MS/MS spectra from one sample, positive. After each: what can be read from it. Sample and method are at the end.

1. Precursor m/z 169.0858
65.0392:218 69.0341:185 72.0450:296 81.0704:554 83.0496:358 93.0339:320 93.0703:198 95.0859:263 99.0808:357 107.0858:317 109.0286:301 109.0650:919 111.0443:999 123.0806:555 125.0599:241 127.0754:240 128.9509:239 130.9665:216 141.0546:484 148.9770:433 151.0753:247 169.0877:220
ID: Composition C9H13O3+; not identified further. Elutes at 94 s.

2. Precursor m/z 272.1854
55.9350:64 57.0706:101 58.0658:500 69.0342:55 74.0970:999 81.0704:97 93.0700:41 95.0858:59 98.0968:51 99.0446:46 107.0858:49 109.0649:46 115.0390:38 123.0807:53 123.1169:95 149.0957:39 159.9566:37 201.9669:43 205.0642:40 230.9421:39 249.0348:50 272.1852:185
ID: Composition C14H26NO4+; not identified further. Elutes at 94 s.

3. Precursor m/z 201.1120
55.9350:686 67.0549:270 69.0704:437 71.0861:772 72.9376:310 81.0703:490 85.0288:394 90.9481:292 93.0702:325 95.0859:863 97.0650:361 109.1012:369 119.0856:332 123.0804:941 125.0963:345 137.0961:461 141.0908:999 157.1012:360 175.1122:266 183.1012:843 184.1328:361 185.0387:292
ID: Composition C10H17O4+; not identified further. Elutes at 96 s.

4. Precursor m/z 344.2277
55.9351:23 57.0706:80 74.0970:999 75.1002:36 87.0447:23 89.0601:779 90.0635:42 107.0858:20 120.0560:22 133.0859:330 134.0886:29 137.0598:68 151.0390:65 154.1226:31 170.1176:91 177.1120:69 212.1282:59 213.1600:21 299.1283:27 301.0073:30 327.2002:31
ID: Composition C14H34NO8+; not identified further. Likely class: Organooxygen compounds. Elutes at 96 s.

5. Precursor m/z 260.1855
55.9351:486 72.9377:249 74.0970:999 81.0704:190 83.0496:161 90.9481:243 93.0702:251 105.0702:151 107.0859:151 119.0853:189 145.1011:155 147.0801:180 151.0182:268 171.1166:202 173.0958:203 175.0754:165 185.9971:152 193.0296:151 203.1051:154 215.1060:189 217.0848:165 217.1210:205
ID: Composition C13H26NO4+; not identified further. Elutes at 97 s.

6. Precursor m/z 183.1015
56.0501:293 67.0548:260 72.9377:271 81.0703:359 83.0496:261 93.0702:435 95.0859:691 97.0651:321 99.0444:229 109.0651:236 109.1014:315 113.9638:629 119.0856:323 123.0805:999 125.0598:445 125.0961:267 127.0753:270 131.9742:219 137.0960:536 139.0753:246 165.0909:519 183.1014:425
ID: Composition C10H15O3+; not identified further. Co-elutes with scan 3, which gives this ion as a fragment: possibly formed in the source. Elutes at 97 s.

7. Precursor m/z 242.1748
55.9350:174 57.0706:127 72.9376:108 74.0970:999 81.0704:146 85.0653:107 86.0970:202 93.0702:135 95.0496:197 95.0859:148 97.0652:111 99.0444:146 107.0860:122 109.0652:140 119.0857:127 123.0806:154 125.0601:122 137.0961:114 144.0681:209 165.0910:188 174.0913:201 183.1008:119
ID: Composition C13H24NO3+; not identified further. Elutes at 97 s.

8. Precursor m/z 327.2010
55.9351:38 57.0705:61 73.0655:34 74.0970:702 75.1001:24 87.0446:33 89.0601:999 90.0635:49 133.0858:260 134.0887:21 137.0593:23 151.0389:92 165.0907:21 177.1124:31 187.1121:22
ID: [M+H]+ of C14H30O8: heptaethylene glycol, OCCOCCOCCOCCOCCOCCOCCO. Likely class: Organooxygen compounds. Elutes at 98 s.
Candidates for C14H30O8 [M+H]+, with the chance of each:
  heptaethylene glycol, OCCOCCOCCOCCOCCOCCOCCO (0.93)
  none of these (0.07)

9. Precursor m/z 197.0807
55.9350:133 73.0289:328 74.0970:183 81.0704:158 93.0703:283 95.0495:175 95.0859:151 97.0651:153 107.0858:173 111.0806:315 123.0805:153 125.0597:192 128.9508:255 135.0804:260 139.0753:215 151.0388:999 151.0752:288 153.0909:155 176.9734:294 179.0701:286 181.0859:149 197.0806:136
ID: Likely formula C10H12O4 ([M+H]+, ion C10H13O4+). Elutes at 98 s.
Candidates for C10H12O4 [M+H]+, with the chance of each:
  beta-Hydroxypropiovanillone, COc1cc(C(=O)CCO)ccc1O (0.06)
  COc1ccc(O)c(C(=O)CCO)c1 (in silico) (0.05)
  3-hydroxy-1-(3-hydroxy-4-methoxyphenyl)propan-1-one, COc1ccc(C(=O)CCO)cc1O (0.04)
  none of these (0.85)

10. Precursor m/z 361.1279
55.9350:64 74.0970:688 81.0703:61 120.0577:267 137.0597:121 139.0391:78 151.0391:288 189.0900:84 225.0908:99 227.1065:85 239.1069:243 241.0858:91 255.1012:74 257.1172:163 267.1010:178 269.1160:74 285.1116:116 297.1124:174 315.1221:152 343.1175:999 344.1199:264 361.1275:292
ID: Likely formula C19H20O7 ([M+H]+, ion C19H21O7+). Elutes at 100 s.
Candidates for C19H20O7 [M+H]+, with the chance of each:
  CC12C(=O)OC3CC4c5occc5C(=O)CC4C4(COC1(O)C(O)C4)C32 (0.19)
  COc1cc2c(c(O)c1C=O)CC1OC(=O)C3(C)C1C21CCC3(O)OC1 (0.04)
  none of these (0.77)

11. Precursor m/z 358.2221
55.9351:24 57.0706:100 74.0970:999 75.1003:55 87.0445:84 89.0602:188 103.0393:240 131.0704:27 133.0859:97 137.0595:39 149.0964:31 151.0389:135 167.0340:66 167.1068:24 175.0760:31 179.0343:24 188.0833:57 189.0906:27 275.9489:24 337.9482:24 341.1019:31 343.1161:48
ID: Composition C18H32NO6+; not identified further. Elutes at 102 s.

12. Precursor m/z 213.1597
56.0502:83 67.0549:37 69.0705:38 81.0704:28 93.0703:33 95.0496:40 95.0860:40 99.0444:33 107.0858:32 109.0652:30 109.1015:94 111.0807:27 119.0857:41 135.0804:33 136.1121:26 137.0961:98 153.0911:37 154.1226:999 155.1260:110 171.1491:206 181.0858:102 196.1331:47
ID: Ion formula probably C11H21N2O2+. Elutes at 105 s.

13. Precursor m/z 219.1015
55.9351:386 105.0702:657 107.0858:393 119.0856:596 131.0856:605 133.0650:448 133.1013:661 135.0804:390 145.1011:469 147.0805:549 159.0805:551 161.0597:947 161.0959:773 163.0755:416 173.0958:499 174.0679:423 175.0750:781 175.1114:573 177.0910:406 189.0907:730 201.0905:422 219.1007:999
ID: Composition C13H15O3+; not identified further. Elutes at 107 s.

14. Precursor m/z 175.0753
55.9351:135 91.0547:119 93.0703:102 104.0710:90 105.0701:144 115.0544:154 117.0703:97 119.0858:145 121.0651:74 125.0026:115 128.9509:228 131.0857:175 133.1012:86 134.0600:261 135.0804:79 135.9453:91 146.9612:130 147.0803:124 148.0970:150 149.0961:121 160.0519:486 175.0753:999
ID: Composition C11H11O2+; not identified further. Elutes at 107 s.

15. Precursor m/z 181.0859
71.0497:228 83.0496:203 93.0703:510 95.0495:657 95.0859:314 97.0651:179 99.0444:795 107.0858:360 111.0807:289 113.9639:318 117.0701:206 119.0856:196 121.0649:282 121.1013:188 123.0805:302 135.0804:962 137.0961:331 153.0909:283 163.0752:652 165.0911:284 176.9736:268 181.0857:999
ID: Composition C10H13O3+; not identified further. Elutes at 109 s.

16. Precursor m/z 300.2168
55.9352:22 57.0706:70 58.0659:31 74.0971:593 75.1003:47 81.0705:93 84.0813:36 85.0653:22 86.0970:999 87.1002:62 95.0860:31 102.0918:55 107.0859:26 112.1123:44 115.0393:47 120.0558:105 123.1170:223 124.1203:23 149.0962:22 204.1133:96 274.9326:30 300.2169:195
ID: Composition C16H30NO4+; not identified further. Elutes at 110 s.

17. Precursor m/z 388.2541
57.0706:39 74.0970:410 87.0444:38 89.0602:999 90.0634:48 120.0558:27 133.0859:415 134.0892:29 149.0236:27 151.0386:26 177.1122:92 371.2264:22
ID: Composition C16H38NO9+; not identified further. Likely class: Organooxygen compounds. Elutes at 113 s.

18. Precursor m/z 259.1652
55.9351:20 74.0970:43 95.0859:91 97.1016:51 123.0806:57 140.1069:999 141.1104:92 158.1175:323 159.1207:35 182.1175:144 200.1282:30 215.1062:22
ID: Composition C12H23N2O4+; not identified further. Elutes at 119 s.

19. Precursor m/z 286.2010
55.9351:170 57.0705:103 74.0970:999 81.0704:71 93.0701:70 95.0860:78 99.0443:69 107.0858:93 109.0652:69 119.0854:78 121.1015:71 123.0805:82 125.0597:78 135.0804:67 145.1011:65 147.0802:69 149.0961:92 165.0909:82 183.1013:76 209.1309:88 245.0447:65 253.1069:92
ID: Composition C15H28NO4+; not identified further. Elutes at 121 s.

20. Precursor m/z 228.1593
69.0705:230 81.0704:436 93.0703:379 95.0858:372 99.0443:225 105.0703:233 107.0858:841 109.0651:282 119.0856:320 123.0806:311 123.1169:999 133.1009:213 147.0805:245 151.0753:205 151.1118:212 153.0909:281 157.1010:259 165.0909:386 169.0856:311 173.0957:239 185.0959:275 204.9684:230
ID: Likely formula C12H18O3 ([M+NH4]+, ion C12H22NO3+). Elutes at 122 s.

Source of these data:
Source given for the study: environmental samples
MS platform: Q Exactive HF
Preparation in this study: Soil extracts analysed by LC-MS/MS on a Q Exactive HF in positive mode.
Run details: method: positive mode LC-MS/MS, Q Exactive HF; setting: forest; material: forest soil
Title: Tuebingen Forest Soil Meta-Metabolome
